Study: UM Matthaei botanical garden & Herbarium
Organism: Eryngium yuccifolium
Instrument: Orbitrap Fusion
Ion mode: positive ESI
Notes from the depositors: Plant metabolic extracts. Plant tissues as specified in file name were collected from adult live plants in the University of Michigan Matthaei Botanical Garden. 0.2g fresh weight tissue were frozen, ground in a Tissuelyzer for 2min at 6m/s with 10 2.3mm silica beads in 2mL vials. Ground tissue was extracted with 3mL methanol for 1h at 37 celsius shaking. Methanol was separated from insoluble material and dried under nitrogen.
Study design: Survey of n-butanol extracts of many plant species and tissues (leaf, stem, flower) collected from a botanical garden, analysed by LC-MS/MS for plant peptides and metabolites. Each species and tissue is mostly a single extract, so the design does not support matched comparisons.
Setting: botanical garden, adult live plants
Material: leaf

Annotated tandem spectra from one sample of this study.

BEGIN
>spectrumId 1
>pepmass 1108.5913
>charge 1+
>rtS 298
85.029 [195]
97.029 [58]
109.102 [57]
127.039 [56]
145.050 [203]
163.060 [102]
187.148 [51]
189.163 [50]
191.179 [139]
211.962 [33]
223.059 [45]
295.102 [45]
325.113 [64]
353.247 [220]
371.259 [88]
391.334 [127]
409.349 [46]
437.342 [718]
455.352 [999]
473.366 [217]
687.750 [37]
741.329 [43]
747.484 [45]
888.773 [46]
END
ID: Composition C53H90NO23+; not identified further. Confidence 0.99.
Assigned peaks: 85.029: C4H5O2+ | 97.029: C5H5O2+ | 109.102: C8H13+ | 127.039: C6H7O3+ | 145.050: C6H9O4+ | 163.060: C6H11O5+ | 187.148: C14H19+ | 189.163: C14H21+ | 191.179: C14H23+ | 295.102: C11H19O9+ | 325.113: C12H21O10+ | 371.259: C24H35O3+ | 409.349: C29H45O+ | 437.342: C30H45O2+ | 455.352: C30H47O3+ | 473.366: C33H47NO+•

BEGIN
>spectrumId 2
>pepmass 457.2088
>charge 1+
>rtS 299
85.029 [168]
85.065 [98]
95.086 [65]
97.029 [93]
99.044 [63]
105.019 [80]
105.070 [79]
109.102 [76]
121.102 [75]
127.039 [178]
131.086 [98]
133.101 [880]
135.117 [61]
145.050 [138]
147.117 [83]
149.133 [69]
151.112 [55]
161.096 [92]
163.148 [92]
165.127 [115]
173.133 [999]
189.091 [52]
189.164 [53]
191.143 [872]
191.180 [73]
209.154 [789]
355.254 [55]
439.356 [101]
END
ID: Composition C22H33O10+; not identified further. Confidence 1.00.
Assigned peaks: 85.029: C4H5O2+ | 85.065: C5H9O+ | 95.086: C7H11+ | 97.029: C5H5O2+ | 99.044: C5H7O2+ | 105.019: C3H5O4+ | 105.070: C8H9+ | 109.102: C8H13+ | 121.102: C9H13+ | 127.039: C6H7O3+ | 131.086: C10H11+ | 133.101: C10H13+ | 135.117: C10H15+ | 145.050: C6H9O4+ | 147.117: C11H15+ | 149.133: C11H17+ | 151.112: C10H15O+ | 161.096: C11H13O+ | 163.148: C12H19+ | 165.127: C11H17O+ | 173.133: C13H17+ | 189.091: C12H13O2+ | 189.164: C14H21+ | 191.143: C13H19O+ | 191.180: C14H23+ | 209.154: C13H21O2+

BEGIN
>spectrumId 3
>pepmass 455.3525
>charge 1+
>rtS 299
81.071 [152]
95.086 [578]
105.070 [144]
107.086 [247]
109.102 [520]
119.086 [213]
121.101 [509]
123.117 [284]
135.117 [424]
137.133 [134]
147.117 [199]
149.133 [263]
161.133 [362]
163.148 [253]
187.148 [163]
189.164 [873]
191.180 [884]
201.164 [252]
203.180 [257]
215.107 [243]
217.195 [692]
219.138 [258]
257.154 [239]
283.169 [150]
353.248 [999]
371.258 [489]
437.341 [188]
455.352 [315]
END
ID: Composition C30H47O3+; not identified further. Class: Prenol lipids. Confidence 1.00.
Assigned peaks: 81.071: C6H9+ | 95.086: C7H11+ | 105.070: C8H9+ | 107.086: C8H11+ | 109.102: C8H13+ | 119.086: C9H11+ | 121.101: C9H13+ | 123.117: C9H15+ | 135.117: C10H15+ | 137.133: C10H17+ | 147.117: C11H15+ | 149.133: C11H17+ | 161.133: C12H17+ | 163.148: C12H19+ | 187.148: C14H19+ | 189.164: C14H21+ | 191.180: C14H23+ | 201.164: C15H21+ | 203.180: C15H23+ | 215.107: C14H15O2+ | 217.195: C16H25+ | 219.138: C14H19O2+ | 257.154: C17H21O2+ | 283.169: C19H23O2+ | 353.248: C24H33O2+ | 371.258: C24H35O3+ | 437.341: C30H45O2+ | 455.352: C30H47O3+ precursor

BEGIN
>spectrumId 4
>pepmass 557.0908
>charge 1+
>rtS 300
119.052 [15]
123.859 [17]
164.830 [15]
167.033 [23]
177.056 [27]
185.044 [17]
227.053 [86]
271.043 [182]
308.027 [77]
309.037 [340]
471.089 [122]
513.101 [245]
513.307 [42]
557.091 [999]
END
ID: Ion C24H22NaO14+, likely [M+Na]+ of C24H22O14; structure open. Class: Flavonoids. Confidence 0.99.
Assigned peaks: 167.033: C6H8NaO4+ | 177.056: C10H9O3+ | 185.044: C6H10NaO5+ | 227.053: C8H12NaO6+ | 271.043: C9H12NaO8+ | 309.037: C15H10NaO6+ | 513.101: C23H22NaO12+ | 557.091: C24H22NaO14+ precursor
Possible structures for C24H22O14 [M+Na]+ (probability): UNII-Y21Y84KXUM, O=C(O)CC(=O)OCC1OC(Oc2c(-c3ccc(O)cc3)oc3cc(O)cc(O)c3c2=O)C(O)C(O)C1O: 49% | O=C(O)CC(=O)OC1C(O)C(CO)OC(Oc2c(-c3ccc(O)cc3)oc3cc(O)cc(O)c3c2=O)C1O: 13% | O=C(O)CC(=O)OC1C(CO)OC(Oc2c(-c3ccc(O)cc3)oc3cc(O)cc(O)c3c2=O)C(O)C1O: 11% | something else: 27%

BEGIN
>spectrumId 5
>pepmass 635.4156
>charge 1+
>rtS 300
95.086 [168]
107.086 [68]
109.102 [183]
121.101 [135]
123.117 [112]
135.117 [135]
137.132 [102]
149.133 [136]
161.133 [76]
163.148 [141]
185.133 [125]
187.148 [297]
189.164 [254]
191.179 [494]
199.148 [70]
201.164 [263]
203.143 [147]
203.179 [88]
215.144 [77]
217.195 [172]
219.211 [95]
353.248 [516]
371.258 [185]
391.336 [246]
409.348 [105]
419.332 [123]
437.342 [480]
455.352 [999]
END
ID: Ion C36H59O9+, likely [M+H]+ of C36H58O9; structure open. Confidence 0.91.
Assigned peaks: 95.086: C7H11+ | 107.086: C8H11+ | 109.102: C8H13+ | 121.101: C9H13+ | 123.117: C9H15+ | 135.117: C10H15+ | 137.132: C10H17+ | 149.133: C11H17+ | 161.133: C12H17+ | 163.148: C12H19+ | 185.133: C14H17+ | 187.148: C14H19+ | 189.164: C14H21+ | 191.179: C14H23+ | 199.148: C15H19+ | 201.164: C15H21+ | 203.143: C14H19O+ | 203.179: C15H23+ | 215.144: C15H19O+ | 217.195: C16H25+ | 219.211: C16H27+ | 353.248: C24H33O2+ | 371.258: C24H35O3+ | 391.336: C29H43+ | 409.348: C29H45O+ | 437.342: C30H45O2+ | 455.352: C30H47O3+

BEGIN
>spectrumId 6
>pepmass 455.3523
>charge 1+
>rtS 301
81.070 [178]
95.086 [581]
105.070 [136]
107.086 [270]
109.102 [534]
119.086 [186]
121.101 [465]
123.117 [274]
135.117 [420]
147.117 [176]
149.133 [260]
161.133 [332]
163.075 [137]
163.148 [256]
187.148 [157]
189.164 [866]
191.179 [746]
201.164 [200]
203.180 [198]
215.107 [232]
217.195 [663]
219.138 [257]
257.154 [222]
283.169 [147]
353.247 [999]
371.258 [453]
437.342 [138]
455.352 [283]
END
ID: Composition C30H47O3+; not identified further. Confidence 1.00.
Assigned peaks: 81.070: C6H9+ | 95.086: C7H11+ | 105.070: C8H9+ | 107.086: C8H11+ | 109.102: C8H13+ | 119.086: C9H11+ | 121.101: C9H13+ | 123.117: C9H15+ | 135.117: C10H15+ | 147.117: C11H15+ | 149.133: C11H17+ | 161.133: C12H17+ | 163.075: C10H11O2+ | 163.148: C12H19+ | 187.148: C14H19+ | 189.164: C14H21+ | 191.179: C14H23+ | 201.164: C15H21+ | 203.180: C15H23+ | 215.107: C14H15O2+ | 217.195: C16H25+ | 219.138: C14H19O2+ | 257.154: C17H21O2+ | 283.169: C19H23O2+ | 353.247: C24H33O2+ | 371.258: C24H35O3+ | 437.342: C30H45O2+ | 455.352: C30H47O3+ precursor

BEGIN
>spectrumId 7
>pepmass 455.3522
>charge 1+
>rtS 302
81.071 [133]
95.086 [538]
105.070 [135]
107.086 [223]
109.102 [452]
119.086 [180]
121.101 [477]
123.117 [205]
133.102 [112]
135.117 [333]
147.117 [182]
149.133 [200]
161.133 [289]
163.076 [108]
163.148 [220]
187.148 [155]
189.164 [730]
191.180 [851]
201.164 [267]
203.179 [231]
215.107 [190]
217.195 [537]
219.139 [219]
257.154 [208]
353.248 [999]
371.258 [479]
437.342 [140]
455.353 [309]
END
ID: Composition C30H47O3+; not identified further. Confidence 1.00.
Assigned peaks: 81.071: C6H9+ | 95.086: C7H11+ | 105.070: C8H9+ | 107.086: C8H11+ | 109.102: C8H13+ | 119.086: C9H11+ | 121.101: C9H13+ | 123.117: C9H15+ | 133.102: C10H13+ | 135.117: C10H15+ | 147.117: C11H15+ | 149.133: C11H17+ | 161.133: C12H17+ | 163.076: C10H11O2+ | 163.148: C12H19+ | 187.148: C14H19+ | 189.164: C14H21+ | 191.180: C14H23+ | 201.164: C15H21+ | 203.179: C15H23+ | 215.107: C14H15O2+ | 217.195: C16H25+ | 219.139: C14H19O2+ | 257.154: C17H21O2+ | 353.248: C24H33O2+ | 371.258: C24H35O3+ | 437.342: C30H45O2+ | 455.353: C30H47O3+ precursor

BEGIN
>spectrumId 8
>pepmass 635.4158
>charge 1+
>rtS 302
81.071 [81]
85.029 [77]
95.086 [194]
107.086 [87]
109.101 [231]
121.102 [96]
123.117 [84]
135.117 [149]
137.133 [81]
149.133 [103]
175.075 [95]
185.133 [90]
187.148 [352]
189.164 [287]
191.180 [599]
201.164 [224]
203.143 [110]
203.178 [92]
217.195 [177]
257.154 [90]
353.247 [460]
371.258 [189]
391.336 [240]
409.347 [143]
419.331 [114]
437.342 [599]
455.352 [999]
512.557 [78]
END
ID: Ion C36H59O9+, likely [M+H]+ of C36H58O9; structure open. Confidence 0.91.
Assigned peaks: 81.071: C6H9+ | 85.029: C4H5O2+ | 95.086: C7H11+ | 107.086: C8H11+ | 109.101: C8H13+ | 121.102: C9H13+ | 123.117: C9H15+ | 135.117: C10H15+ | 137.133: C10H17+ | 149.133: C11H17+ | 175.075: C11H11O2+ | 185.133: C14H17+ | 187.148: C14H19+ | 189.164: C14H21+ | 191.180: C14H23+ | 201.164: C15H21+ | 217.195: C16H25+ | 257.154: C17H21O2+ | 371.258: C24H35O3+ | 391.336: C29H43+ | 409.347: C29H45O+ | 437.342: C30H45O2+ | 455.352: C30H47O3+
